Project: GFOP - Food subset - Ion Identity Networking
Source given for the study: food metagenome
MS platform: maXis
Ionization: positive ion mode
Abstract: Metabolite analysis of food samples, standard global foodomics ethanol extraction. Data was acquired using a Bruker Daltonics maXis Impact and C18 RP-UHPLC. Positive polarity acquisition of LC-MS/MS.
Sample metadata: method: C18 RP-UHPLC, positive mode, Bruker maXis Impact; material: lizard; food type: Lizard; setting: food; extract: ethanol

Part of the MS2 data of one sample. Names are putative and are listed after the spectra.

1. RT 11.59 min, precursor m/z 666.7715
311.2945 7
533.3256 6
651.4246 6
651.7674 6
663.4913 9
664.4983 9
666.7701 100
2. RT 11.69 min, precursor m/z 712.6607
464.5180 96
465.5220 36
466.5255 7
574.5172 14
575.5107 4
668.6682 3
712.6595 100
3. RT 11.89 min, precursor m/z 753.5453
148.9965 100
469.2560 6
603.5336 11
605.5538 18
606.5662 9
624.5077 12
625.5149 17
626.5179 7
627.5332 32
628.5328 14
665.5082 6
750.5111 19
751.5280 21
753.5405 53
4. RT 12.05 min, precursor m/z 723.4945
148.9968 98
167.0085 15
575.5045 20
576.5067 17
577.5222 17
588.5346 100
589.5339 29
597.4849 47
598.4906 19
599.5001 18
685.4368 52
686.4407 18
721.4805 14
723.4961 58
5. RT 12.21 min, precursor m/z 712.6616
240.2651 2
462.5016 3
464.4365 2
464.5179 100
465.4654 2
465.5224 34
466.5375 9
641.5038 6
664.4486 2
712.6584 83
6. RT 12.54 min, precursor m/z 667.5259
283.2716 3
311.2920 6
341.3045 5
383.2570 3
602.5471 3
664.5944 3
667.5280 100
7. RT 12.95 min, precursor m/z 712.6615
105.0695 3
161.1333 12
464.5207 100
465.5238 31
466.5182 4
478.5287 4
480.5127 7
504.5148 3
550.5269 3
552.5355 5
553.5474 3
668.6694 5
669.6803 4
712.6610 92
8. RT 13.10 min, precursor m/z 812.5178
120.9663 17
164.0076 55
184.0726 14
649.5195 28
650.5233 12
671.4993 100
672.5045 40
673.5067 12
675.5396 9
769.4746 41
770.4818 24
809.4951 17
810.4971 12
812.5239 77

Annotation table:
1 (666.7715): Unassigned.
2 (712.6607): Not annotated.
3 (753.5453): Not annotated.
4 (723.4945): No annotation.
5 (712.6616): Not annotated.
6 (667.5259): No annotation.
7 (712.6615): No annotation.
8 (812.5178): Not annotated.
